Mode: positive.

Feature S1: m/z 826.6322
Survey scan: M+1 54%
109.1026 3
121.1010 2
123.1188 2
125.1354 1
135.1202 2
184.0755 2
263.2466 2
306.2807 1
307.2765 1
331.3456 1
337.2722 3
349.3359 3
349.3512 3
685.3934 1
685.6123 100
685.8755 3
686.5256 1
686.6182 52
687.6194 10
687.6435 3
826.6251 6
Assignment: Level 3: PE 42:3 | C47H88NO8P | [M+H]+. Retention 331 s. CE 20.
Assigned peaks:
- 826.6251: C47H89NO8P+ precursor
- 686.6182: C41H85NO4P+
- 685.6123: C45H81O4+

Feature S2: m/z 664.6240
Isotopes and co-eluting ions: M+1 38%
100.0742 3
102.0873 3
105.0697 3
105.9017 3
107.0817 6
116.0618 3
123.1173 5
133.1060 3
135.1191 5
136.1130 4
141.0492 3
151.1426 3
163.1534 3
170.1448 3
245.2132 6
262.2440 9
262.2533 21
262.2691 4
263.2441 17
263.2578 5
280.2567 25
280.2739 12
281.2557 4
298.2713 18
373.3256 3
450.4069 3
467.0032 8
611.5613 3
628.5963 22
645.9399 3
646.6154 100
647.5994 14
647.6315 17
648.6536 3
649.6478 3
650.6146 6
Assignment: Composition C42H82NO4+; not identified further. Retention 328 s. CE 20.
Assigned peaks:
- 647.5994: C42H79O4+ (NH3 lost)
- 646.6154: C42H80NO3+ (H2O lost)
- 262.2533: C18H32N+
- 123.1173: C9H15+

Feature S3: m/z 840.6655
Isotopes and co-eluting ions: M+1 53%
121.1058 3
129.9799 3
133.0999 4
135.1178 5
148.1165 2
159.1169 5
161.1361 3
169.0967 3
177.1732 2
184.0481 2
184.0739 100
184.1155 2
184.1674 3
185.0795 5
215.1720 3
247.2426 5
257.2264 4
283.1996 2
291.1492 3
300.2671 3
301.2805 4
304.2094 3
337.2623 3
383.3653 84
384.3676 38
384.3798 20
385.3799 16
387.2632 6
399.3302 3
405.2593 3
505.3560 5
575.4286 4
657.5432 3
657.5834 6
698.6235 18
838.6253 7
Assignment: No confident match or formula. Retention 331 s. CE 20.

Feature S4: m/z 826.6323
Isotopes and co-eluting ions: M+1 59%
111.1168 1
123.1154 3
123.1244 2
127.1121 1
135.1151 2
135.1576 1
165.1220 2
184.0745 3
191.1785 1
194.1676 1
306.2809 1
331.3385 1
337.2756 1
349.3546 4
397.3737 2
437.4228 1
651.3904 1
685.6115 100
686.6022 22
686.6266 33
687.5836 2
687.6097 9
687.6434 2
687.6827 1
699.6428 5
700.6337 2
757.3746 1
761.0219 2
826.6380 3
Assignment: [M+H]+ of PE 42:3, C47H88NO8P (rule-based lipid annotation). Retention 329 s. CE 20.
Assigned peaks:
- 826.6380: C47H89NO8P+ precursor
- 685.6115: C45H81O4+

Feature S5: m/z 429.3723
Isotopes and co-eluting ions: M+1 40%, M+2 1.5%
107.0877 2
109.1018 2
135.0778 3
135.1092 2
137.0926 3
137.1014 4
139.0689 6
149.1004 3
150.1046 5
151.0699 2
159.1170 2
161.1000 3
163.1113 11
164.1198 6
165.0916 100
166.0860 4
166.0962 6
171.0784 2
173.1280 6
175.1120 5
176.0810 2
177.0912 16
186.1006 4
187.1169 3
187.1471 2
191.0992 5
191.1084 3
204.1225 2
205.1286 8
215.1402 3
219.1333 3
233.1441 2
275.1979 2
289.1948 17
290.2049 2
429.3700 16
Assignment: Composition C29H49O2+; not identified further. Retention 323 s. CE 20.
Assigned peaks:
- 429.3700: C29H49O2+ precursor
- 177.0912: C11H13O2+
- 175.1120: C12H15O+
- 165.0916: C10H13O2+
- 163.1113: C11H15O+

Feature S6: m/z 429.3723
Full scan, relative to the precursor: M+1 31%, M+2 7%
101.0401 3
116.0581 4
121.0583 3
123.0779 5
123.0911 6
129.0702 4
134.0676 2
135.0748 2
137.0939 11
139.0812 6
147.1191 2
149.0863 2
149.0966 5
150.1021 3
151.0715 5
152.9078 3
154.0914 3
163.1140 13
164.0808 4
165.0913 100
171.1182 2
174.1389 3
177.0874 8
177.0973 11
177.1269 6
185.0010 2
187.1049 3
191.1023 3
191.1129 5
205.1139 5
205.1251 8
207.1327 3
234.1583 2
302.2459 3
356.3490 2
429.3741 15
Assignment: Composition C29H49O2+; not identified further. Retention 325 s. CE 20.
Assigned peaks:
- 429.3741: C29H49O2+ precursor
- 177.1269: C12H17O+
- 165.0913: C10H13O2+
- 149.0966: C10H13O+

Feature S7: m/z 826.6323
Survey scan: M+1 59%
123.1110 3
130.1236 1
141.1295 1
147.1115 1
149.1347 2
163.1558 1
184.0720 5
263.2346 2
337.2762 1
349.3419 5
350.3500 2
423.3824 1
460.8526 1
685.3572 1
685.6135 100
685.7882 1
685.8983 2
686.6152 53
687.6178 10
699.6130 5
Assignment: Level 3: PE 42:3 | C47H88NO8P | [M+H]+. Retention 329 s. CE 20.
Assigned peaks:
- 685.6135: C45H81O4+

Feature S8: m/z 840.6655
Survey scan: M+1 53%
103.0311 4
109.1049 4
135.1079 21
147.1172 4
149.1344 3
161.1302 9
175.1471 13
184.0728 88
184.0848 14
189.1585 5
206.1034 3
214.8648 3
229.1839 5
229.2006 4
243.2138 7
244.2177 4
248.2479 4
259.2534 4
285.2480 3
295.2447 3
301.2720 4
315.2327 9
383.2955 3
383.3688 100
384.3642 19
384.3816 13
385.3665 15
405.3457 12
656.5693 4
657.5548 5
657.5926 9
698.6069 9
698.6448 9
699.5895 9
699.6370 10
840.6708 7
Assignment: No annotation. Retention 330 s. CE 20.

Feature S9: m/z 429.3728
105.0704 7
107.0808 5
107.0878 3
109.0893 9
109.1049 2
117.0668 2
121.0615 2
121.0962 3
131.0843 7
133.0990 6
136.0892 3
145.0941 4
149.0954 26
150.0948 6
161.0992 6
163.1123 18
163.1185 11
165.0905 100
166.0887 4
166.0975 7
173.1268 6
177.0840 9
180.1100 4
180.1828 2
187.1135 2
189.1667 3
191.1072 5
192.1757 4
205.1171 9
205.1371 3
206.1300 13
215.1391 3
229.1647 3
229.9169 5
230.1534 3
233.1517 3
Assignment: Composition C29H49O2+; not identified further. Retention 321 s. CE 20.
Assigned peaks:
- 206.1300: C13H18O2+•
- 191.1072: C12H15O2+
- 165.0905: C10H13O2+
- 163.1123: C11H15O+
- 149.0954: C10H13O+
- 105.0704: C8H9+

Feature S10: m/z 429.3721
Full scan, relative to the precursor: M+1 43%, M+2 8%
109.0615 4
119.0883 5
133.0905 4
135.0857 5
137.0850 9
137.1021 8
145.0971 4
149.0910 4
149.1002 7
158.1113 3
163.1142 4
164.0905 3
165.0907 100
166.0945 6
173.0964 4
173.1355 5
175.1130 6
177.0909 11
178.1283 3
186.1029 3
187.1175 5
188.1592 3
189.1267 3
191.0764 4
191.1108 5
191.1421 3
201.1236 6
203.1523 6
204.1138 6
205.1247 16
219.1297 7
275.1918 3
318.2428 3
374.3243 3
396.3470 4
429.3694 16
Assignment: Composition C29H49O2+; not identified further. Retention 324 s. CE 20.
Assigned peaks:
- 429.3694: C29H49O2+ precursor
- 177.0909: C11H13O2+
- 165.0907: C10H13O2+

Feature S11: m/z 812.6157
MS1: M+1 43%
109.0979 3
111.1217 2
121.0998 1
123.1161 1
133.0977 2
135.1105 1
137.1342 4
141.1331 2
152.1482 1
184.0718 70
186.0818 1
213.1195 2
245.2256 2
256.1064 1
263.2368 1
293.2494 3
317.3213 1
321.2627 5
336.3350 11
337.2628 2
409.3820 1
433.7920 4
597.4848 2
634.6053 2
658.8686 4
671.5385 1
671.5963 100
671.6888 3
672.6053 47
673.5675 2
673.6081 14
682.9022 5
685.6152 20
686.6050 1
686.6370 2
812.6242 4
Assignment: Composition C46H87NO8P+; not identified further. Class: Glycerophospholipids. Retention 320 s. CE 20.
Assigned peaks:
- 812.6242: C46H87NO8P+ precursor
- 685.6152: C45H81O4+
- 672.6053: C40H83NO4P+
- 671.5963: C44H79O4+
- 321.2627: C17H37O5+

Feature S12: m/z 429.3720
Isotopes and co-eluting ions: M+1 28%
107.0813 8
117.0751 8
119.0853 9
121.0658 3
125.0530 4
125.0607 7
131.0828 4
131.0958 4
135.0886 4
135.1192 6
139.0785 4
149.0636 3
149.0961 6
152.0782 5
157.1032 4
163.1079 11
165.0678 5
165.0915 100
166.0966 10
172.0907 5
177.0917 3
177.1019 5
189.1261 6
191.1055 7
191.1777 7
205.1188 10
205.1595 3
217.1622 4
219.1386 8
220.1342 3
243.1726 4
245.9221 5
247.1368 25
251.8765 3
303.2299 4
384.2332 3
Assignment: Composition C29H49O2+; not identified further. Retention 322 s. CE 20.
Assigned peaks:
- 219.1386: C14H19O2+
- 165.0915: C10H13O2+
- 149.0961: C10H13O+
- 125.0607: C7H9O2+
- 119.0853: C9H11+

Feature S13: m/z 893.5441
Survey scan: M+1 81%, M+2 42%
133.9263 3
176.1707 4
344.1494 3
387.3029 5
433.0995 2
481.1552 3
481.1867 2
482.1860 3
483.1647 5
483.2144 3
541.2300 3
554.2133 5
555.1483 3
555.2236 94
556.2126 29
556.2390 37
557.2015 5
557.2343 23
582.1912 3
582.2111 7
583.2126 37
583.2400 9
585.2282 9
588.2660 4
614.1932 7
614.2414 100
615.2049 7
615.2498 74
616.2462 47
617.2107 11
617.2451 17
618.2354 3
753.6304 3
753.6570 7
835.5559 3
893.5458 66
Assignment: Unassigned. Retention 322 s. CE 20.

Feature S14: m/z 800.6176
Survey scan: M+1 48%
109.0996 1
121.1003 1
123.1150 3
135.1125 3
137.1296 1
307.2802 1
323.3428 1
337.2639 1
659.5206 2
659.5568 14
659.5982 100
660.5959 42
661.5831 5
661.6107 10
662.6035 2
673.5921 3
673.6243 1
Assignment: [M+H]+ of PE 40:2, C45H86NO8P (rule-based lipid annotation). Retention 331 s. CE 20.
Assigned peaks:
- 661.6107: C43H81O4+
- 659.5982: C43H79O4+

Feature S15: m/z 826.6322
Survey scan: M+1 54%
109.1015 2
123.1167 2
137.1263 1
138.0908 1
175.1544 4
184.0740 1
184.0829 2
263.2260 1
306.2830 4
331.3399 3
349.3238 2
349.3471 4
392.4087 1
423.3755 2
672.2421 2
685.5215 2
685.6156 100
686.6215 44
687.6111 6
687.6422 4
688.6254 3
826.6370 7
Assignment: Level 3: PE 42:3 | C47H88NO8P | [M+H]+. Retention 330 s. CE 20.
Assigned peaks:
- 826.6370: C47H89NO8P+ precursor
- 685.6156: C45H81O4+

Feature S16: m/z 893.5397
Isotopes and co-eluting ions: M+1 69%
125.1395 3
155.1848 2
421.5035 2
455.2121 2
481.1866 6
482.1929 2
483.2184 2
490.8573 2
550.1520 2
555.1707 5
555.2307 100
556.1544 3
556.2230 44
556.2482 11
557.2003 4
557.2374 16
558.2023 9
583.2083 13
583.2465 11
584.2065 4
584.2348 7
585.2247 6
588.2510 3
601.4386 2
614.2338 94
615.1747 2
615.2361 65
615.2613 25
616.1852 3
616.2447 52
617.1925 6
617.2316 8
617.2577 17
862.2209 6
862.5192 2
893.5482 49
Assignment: Not annotated. Retention 320 s. CE 20.

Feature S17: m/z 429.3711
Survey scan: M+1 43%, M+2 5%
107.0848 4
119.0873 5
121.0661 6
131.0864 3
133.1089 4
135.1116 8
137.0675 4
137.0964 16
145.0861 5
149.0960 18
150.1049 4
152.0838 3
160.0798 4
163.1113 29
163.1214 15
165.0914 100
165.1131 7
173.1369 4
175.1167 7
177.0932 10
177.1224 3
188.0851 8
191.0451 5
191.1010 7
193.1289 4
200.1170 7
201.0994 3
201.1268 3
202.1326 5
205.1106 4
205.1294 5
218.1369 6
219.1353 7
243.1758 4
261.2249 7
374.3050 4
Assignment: Composition C29H49O2+; not identified further. Retention 326 s. CE 20.
Assigned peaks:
- 165.0914: C10H13O2+
- 163.1113: C11H15O+
- 149.0960: C10H13O+
- 137.0964: C9H13O+

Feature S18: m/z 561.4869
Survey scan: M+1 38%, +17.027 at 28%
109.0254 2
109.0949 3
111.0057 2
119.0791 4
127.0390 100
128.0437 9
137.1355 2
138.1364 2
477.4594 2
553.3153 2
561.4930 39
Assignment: Unassigned. Retention 330 s. CE 20.

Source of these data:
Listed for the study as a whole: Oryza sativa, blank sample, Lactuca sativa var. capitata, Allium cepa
Acquired on: Waters Xevo G2 Q-Tof
Sample: tissue: leaf, stem; organism: Lactuca sativa var. capitata
Data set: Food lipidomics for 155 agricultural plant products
